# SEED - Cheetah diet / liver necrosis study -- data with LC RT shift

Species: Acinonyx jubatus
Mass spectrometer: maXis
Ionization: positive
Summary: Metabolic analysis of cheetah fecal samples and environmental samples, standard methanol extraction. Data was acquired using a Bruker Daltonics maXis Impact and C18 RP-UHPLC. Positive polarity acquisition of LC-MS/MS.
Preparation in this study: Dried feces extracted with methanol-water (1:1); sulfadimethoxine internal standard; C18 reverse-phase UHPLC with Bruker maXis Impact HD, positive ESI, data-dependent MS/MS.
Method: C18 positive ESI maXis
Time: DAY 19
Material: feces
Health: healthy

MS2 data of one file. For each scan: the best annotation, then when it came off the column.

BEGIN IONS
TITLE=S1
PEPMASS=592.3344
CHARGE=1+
86.0955 213 C5H12N+
136.0753 107 C8H10NO+
157.0968 213 C7H13N2O2+
185.0899 214 C6H11N5O2+•
199.1809 222 C11H23N2O+
227.1771 193
254.1500 182 C12H20N3O3+
272.1590 179
279.1329 999 C14H19N2O4+
366.1645 282 C17H24N3O6+
END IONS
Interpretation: Ion C29H46N5O8+, likely [M+H]+ of C29H45N5O8; structure open. Class: Polypeptides. Estimated probability 0.95. RT 3.4 min.
Ranked candidates for C29H45N5O8 [M+H]+: CCC(C)C(N)C(=O)NC(C(=O)NC(CO)C(=O)N1CCCC1C(=O)NC(Cc1ccc(O)cc1)C(=O)O)C(C)CC (in silico), p=5%; CC(C)CC(N)C(=O)NC(CC(C)C)C(=O)NC(CO)C(=O)N1CCCC1C(=O)NC(Cc1ccc(O)cc1)C(=O)O (in silico), p=4%; CCC(C)C(NC(=O)C(N)CC(C)C)C(=O)NC(CO)C(=O)N1CCCC1C(=O)NC(Cc1ccc(O)cc1)C(=O)O (in silico), p=3%; none of these, p=88%

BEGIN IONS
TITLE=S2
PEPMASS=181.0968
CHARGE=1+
91.0534 97 C7H7+ loss of C2H6N2O2
93.0450 64 C5H5N2+ loss of C4H8O2
95.0492 56 C6H7O+ loss of C3H6N2O
97.9693 163
113.9640 56
121.0388 69 C6H5N2O+ loss of C3H8O
135.0920 44 C8H11N2+ loss of CH2O2
163.0861 999 C9H11N2O+ loss of H2O
164.0901 50
181.0968 507 C9H13N2O2+ precursor
END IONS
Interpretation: Ion formula C9H13N2O2+; adduct and structure open. Estimated probability 1.00. RT 0.5 min.

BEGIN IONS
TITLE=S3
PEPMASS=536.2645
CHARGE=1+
148.0040 999 C2H7NNaO3S+
335.2336 52 C22H32NaO+
375.2301 51
393.2411 85
411.2511 730 C24H36NaO4+ loss of C2H7NO3S
412.2547 210
413.2559 47
500.2437 158
518.2583 195
536.2651 202 C26H43NNaO7S+ precursor
END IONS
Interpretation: Ion formula C26H43NNaO7S+; adduct and structure open. Class: Steroids and steroid derivatives. Estimated probability 0.99. RT 4.3 min.

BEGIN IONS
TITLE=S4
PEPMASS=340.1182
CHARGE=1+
154.1205 56
205.0496 160 C11H9O4+ loss of C8H9NO
283.0596 119 C16H11O5+ loss of C3H7N
295.0993 51
297.0775 53
305.0814 72 C19H13O4+ loss of H2O + NH3
322.1073 81 C19H16NO4+ loss of H2O
323.0919 999 C19H15O5+ loss of NH3
324.0956 166
340.1182 46 C19H18NO5+ precursor
END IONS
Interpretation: Ion formula C19H18NO5+; adduct and structure open. Estimated probability 1.00. RT 3.8 min.

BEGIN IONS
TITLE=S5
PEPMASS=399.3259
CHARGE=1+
95.0853 656 C7H11+
133.1006 743 C10H13+
135.1176 787 C10H15+
147.1167 648 C11H15+
149.1323 660 C11H17+
159.1159 541 C12H15+
161.1330 824 C12H17+
175.1476 624 C13H19+
215.1789 586 C16H23+ loss of C11H20O2
399.3239 999 C27H43O2+ precursor
END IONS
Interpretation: Ion formula C27H43O2+; adduct and structure open. Class: Steroids and steroid derivatives. Estimated probability 1.00. RT 7.0 min.

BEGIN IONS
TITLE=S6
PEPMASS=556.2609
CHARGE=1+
132.0642 160
142.0504 194 C6H8NO3+
187.1075 294 C8H15N2O3+
215.1008 345 C7H13N5O3+•
233.1137 187 C9H17N2O5+
328.1482 261
346.1601 289 C14H24N3O7+
459.2095 999
460.2133 212
556.2580 704 C24H38N5O10+ precursor
END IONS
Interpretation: Ion C24H38N5O10+, likely [M+H]+ of C24H37N5O10; structure open. Class: Carboxylic acids and derivatives. Estimated probability 0.96. RT 0.5 min.
Ranked candidates for C24H37N5O10 [M+H]+: CC(O)C(NC(=O)C1CC(O)CN1C(=O)C1CC(O)CN1C(=O)C1CCCN1)C(=O)N1CC(O)CC1C(=O)O (in silico), p=18%; none of these, p=82%

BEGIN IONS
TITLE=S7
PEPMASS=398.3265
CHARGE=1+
85.0289 999 C4H5O2+
107.0827 193
121.1028 108
135.1171 123 C10H15+
149.1321 187 C11H17+
161.1336 138
243.2067 116
339.2520 198 C20H35O4+ loss of C3H9N
379.3152 208
398.3252 886 C23H44NO4+ precursor
END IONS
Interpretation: Ion formula C23H44NO4+; adduct and structure open. Class: Fatty Acyls. Estimated probability 0.99. RT 6.5 min.

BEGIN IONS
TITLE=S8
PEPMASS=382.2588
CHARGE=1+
91.0547 284 C7H7+
93.0699 217 C7H9+
95.0854 393 C7H11+
105.0700 239 C8H9+
119.0864 569 C9H11+
133.1017 330 C10H13+
144.1025 204 C7H14NO2+
161.1321 568 C12H17+
213.0746 199
382.2599 999 C21H36NO5+ precursor
END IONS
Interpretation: Ion formula C21H36NO5+; adduct and structure open. Estimated probability 0.99. RT 4.9 min.

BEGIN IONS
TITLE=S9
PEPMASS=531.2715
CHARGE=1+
144.1016 222 C7H14NO2+
148.0041 999 C2H7NNaO3S+
262.1796 268 C16H24NO2+
335.2331 228
347.1853 335
406.2598 259
460.2511 306
472.1958 372 C20H35NNaO8S+ loss of C3H9N
478.2588 192
531.2719 908 C23H44N2NaO8S+ precursor
END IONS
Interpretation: Ion C23H44N2NaO8S+, likely [M+Na]+ of C23H44N2O8S; structure open. Class: Fatty Acyls. Another ion of the same compound would help confirm this. Estimated probability 0.90. RT 4.3 min.
